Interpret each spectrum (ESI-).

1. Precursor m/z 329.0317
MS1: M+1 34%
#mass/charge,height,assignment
90.933,27,
146.924,24,
174.956,72,
192.930,15,
197.061,100,C13H9O2-
210.889,6,
214.172,21,
241.051,82,C14H9O4- (loss of C2O4)
260.884,9,
282.855,13,
285.042,39,C15H9O6- (loss of CO2)
329.035,13,C16H9O8- precursor
Result: Ion C16H9O8-, likely [M-H]- of C16H10O8; structure open. Likely class: Carboxylic acids and derivatives. Estimated probability 0.95. RT 12 s. CE 25.
Chance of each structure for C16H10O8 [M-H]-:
4-(3,4-dicarboxyphenyl)phthalic acid, O=C(O)c1ccc(-c2ccc(C(=O)O)c(C(=O)O)c2)cc1C(=O)O, p=0.35
5-(3,5-dicarboxyphenyl)benzene-1,3-dicarboxylic acid, O=C(O)c1cc(C(=O)O)cc(-c2cc(C(=O)O)cc(C(=O)O)c2)c1, p=0.17
4-(2,4-dicarboxyphenyl)benzene-1,3-dicarboxylic acid, O=C(O)c1ccc(-c2ccc(C(=O)O)cc2C(=O)O)c(C(=O)O)c1, p=0.04
3-(3,4-dicarboxyphenyl)phthalic acid, O=C(O)c1ccc(-c2cccc(C(=O)O)c2C(=O)O)cc1C(=O)O, p=0.03
2-(2,5-dicarboxyphenyl)terephthalic acid, O=C(O)c1ccc(C(=O)O)c(-c2cc(C(=O)O)ccc2C(=O)O)c1, p=0.03
other, p=0.38

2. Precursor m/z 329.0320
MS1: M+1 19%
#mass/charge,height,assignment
90.933,21,
128.075,6,
146.923,29,
146.960,10,
148.939,7,
171.999,7,
174.956,58,
192.929,13,
197.061,100,C13H9O2-
241.051,77,C14H9O4- (loss of C2O4)
260.882,9,
285.042,39,C15H9O6- (loss of CO2)
329.032,8,C16H9O8- precursor
Result: Ion C16H9O8-, likely [M-H]- of C16H10O8; structure open. Likely class: Carboxylic acids and derivatives. Estimated probability 0.96. RT 19 s. CE 25.
Chance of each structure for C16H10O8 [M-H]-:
4-(3,4-dicarboxyphenyl)phthalic acid, O=C(O)c1ccc(-c2ccc(C(=O)O)c(C(=O)O)c2)cc1C(=O)O, p=0.35
5-(3,5-dicarboxyphenyl)benzene-1,3-dicarboxylic acid, O=C(O)c1cc(C(=O)O)cc(-c2cc(C(=O)O)cc(C(=O)O)c2)c1, p=0.17
4-(2,4-dicarboxyphenyl)benzene-1,3-dicarboxylic acid, O=C(O)c1ccc(-c2ccc(C(=O)O)cc2C(=O)O)c(C(=O)O)c1, p=0.04
3-(3,4-dicarboxyphenyl)phthalic acid, O=C(O)c1ccc(-c2cccc(C(=O)O)c2C(=O)O)cc1C(=O)O, p=0.03
2-(2,5-dicarboxyphenyl)terephthalic acid, O=C(O)c1ccc(C(=O)O)c(-c2cc(C(=O)O)ccc2C(=O)O)c1, p=0.03
other, p=0.38

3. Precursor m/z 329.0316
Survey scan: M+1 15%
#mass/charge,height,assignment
90.933,18,
146.923,28,
146.961,14,
148.938,6,
174.956,68,
192.930,25,
197.061,100,C13H9O2-
212.773,7,
241.051,86,C14H9O4- (loss of C2O4)
282.855,10,
285.041,52,C15H9O6- (loss of CO2)
329.033,13,C16H9O8- precursor
Result: Ion C16H9O8-, likely [M-H]- of C16H10O8; structure open. Likely class: Carboxylic acids and derivatives. Estimated probability 0.96. RT 26 s. CE 25.
Chance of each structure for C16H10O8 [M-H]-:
4-(3,4-dicarboxyphenyl)phthalic acid, O=C(O)c1ccc(-c2ccc(C(=O)O)c(C(=O)O)c2)cc1C(=O)O, p=0.35
5-(3,5-dicarboxyphenyl)benzene-1,3-dicarboxylic acid, O=C(O)c1cc(C(=O)O)cc(-c2cc(C(=O)O)cc(C(=O)O)c2)c1, p=0.17
4-(2,4-dicarboxyphenyl)benzene-1,3-dicarboxylic acid, O=C(O)c1ccc(-c2ccc(C(=O)O)cc2C(=O)O)c(C(=O)O)c1, p=0.04
3-(3,4-dicarboxyphenyl)phthalic acid, O=C(O)c1ccc(-c2cccc(C(=O)O)c2C(=O)O)cc1C(=O)O, p=0.03
2-(2,5-dicarboxyphenyl)terephthalic acid, O=C(O)c1ccc(C(=O)O)c(-c2cc(C(=O)O)ccc2C(=O)O)c1, p=0.03
other, p=0.38

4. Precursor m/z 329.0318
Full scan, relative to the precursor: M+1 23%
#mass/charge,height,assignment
90.933,37,
102.933,7,
139.862,6,
146.923,49,
146.961,12,
148.939,6,
174.956,74,
192.930,21,
192.982,7,
197.061,100,C13H9O2-
234.833,6,
241.051,86,C14H9O4- (loss of C2O4)
282.859,12,
285.041,50,C15H9O6- (loss of CO2)
320.740,8,
329.031,10,C16H9O8- precursor
Result: Ion C16H9O8-, likely [M-H]- of C16H10O8; structure open. Likely class: Carboxylic acids and derivatives. Estimated probability 0.96. RT 32 s. CE 25.
Chance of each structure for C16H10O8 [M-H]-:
4-(3,4-dicarboxyphenyl)phthalic acid, O=C(O)c1ccc(-c2ccc(C(=O)O)c(C(=O)O)c2)cc1C(=O)O, p=0.35
5-(3,5-dicarboxyphenyl)benzene-1,3-dicarboxylic acid, O=C(O)c1cc(C(=O)O)cc(-c2cc(C(=O)O)cc(C(=O)O)c2)c1, p=0.17
4-(2,4-dicarboxyphenyl)benzene-1,3-dicarboxylic acid, O=C(O)c1ccc(-c2ccc(C(=O)O)cc2C(=O)O)c(C(=O)O)c1, p=0.04
3-(3,4-dicarboxyphenyl)phthalic acid, O=C(O)c1ccc(-c2cccc(C(=O)O)c2C(=O)O)cc1C(=O)O, p=0.03
2-(2,5-dicarboxyphenyl)terephthalic acid, O=C(O)c1ccc(C(=O)O)c(-c2cc(C(=O)O)ccc2C(=O)O)c1, p=0.03
other, p=0.38

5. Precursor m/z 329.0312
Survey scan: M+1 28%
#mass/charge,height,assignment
90.933,17,
92.927,20,
102.956,46,
146.923,25,
174.956,45,
190.175,12,
192.930,20,
197.061,94,C13H9O2-
241.051,79,C14H9O4- (loss of C2O4)
261.044,20,
285.041,53,C15H9O6- (loss of CO2)
329.031,100,C16H9O8- precursor
Result: Ion C16H9O8-, likely [M-H]- of C16H10O8; structure open. Likely class: Carboxylic acids and derivatives. Estimated probability 0.99. RT 63 s. CE 25.
Chance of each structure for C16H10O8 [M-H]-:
4-(3,4-dicarboxyphenyl)phthalic acid, O=C(O)c1ccc(-c2ccc(C(=O)O)c(C(=O)O)c2)cc1C(=O)O, p=0.27
5-(3,5-dicarboxyphenyl)benzene-1,3-dicarboxylic acid, O=C(O)c1cc(C(=O)O)cc(-c2cc(C(=O)O)cc(C(=O)O)c2)c1, p=0.17
4-(2,4-dicarboxyphenyl)benzene-1,3-dicarboxylic acid, O=C(O)c1ccc(-c2ccc(C(=O)O)cc2C(=O)O)c(C(=O)O)c1, p=0.04
2-(2,5-dicarboxyphenyl)terephthalic acid, O=C(O)c1ccc(C(=O)O)c(-c2cc(C(=O)O)ccc2C(=O)O)c1, p=0.03
other, p=0.49

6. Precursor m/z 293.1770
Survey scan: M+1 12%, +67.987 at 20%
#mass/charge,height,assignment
89.024,9,
112.985,2,
120.839,2,
156.895,8,
156.999,3,
157.011,10,
164.926,4,
168.997,2,
193.159,7,C13H21O-
214.115,3,
214.135,5,
220.147,20,C14H20O2-•
221.155,70,C14H21O2- (loss of C3H4O2)
236.106,100,C13H16O4-•
249.187,4,C16H25O2- (loss of CO2)
293.178,28,C17H25O4- precursor
Result: Ion C17H25O4-, likely [M-H]- of C17H26O4; structure open. Estimated probability 0.96. RT 71 s. CE 25.
Chance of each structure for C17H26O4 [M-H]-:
CC(C)(C)C1=CC(O)(CCC(=O)O)C=C(C(C)(C)C)C1=O, p=0.18
CCOC(=O)C1=CC(O)(C(C)(C)C)C(=O)C(C(C)(C)C)=C1, p=0.04
(3,5-ditert-butyl-4-hydroxyphenyl) 3-hydroxypropanoate, CC(C)(C)c1cc(OC(=O)CCO)cc(C(C)(C)C)c1O, p=0.04
other, p=0.74

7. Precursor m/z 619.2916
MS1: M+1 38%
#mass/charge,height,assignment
152.995,60,
174.955,5,
217.917,5,
223.001,6,C6H8O7P-
241.013,24,C6H10O8P-
259.244,4,C19H31-
303.234,53,C20H31O2-
315.048,24,
527.642,4,
619.291,100,C29H48O12P- precursor
Result: [M-H]- of LPI 20:4, C29H49O12P (rule-based lipid annotation). The chain is known only by its carbons and double bonds. RT 71 s. CE 25.

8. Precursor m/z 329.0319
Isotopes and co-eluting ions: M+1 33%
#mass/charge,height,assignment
90.933,37,
98.856,10,
99.987,9,
146.923,42,
146.961,11,
174.956,65,
192.930,21,
197.061,100,C13H9O2-
213.875,30,
239.904,10,
241.051,86,C14H9O4- (loss of C2O4)
285.042,44,C15H9O6- (loss of CO2)
Result: Ion C16H9O8-, likely [M-H]- of C16H10O8; structure open. Likely class: Carboxylic acids and derivatives. Estimated probability 0.95. RT 72 s. CE 25.
Chance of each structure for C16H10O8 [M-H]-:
4-(3,4-dicarboxyphenyl)phthalic acid, O=C(O)c1ccc(-c2ccc(C(=O)O)c(C(=O)O)c2)cc1C(=O)O, p=0.35
5-(3,5-dicarboxyphenyl)benzene-1,3-dicarboxylic acid, O=C(O)c1cc(C(=O)O)cc(-c2cc(C(=O)O)cc(C(=O)O)c2)c1, p=0.17
4-(2,4-dicarboxyphenyl)benzene-1,3-dicarboxylic acid, O=C(O)c1ccc(-c2ccc(C(=O)O)cc2C(=O)O)c(C(=O)O)c1, p=0.04
3-(3,4-dicarboxyphenyl)phthalic acid, O=C(O)c1ccc(-c2cccc(C(=O)O)c2C(=O)O)cc1C(=O)O, p=0.03
2-(2,5-dicarboxyphenyl)terephthalic acid, O=C(O)c1ccc(C(=O)O)c(-c2cc(C(=O)O)ccc2C(=O)O)c1, p=0.03
other, p=0.38

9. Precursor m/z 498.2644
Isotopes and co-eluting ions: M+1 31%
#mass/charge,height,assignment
178.047,8,
196.038,19,C5H11NO5P-
203.181,8,C15H23-
257.228,18,C19H29-
278.916,13,
294.887,22,
301.218,100,C20H29O2-
304.914,13,
498.266,42,C25H41NO7P- precursor
Result: LPE 20:5, C25H42NO7P, [M-H]-; lysophosphatidylethanolamine by its class-specific fragments. RT 85 s. CE 25.

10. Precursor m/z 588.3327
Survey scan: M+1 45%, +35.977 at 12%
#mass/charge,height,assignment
82.881,5,
112.984,9,
196.216,6,
215.233,12,
242.078,7,
300.904,7,
303.234,100,C20H31O2-
439.530,7,
528.310,33,C27H47NO7P- (loss of C2H4O2)
Result: [M+HCOO]- of LPC 20:4, C28H50NO7P (rule-based lipid annotation). RT 86 s. CE 25.

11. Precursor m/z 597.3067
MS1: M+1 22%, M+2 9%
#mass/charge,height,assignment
78.958,5,
152.995,69,C3H6O5P-
153.029,3,
223.002,7,C6H8O7P-
241.013,20,C6H10O8P-
259.024,3,C6H12O9P-
281.249,31,C18H33O2-
301.900,3,
315.050,24,C9H16O10P-
348.387,3,
375.662,3,
597.307,100,C27H50O12P- precursor
Result: Level 3: LPI 18:1 | C27H51O12P | [M-H]-. RT 88 s. CE 25.

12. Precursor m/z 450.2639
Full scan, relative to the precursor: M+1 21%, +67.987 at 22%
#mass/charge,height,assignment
196.038,5,C5H11NO5P-
213.952,6,
214.049,3,
253.218,100,C16H29O2-
301.942,2,
450.265,18,C21H41NO7P- precursor
Result: lysophosphatidylethanolamine; LPE 16:1; C21H42NO7P; [M-H]-. The chain is known only by its carbons and double bonds. RT 89 s. CE 25.

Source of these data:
Species: Homo sapiens
Instrument: ABI Sciex 6600 TripleTOF
Preparation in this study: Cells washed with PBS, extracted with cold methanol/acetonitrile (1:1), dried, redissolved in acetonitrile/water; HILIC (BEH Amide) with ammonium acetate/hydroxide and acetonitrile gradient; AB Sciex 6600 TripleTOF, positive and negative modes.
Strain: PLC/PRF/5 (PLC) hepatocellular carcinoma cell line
Genotype: circLARP2 knockout
Material: Cultured cells
Run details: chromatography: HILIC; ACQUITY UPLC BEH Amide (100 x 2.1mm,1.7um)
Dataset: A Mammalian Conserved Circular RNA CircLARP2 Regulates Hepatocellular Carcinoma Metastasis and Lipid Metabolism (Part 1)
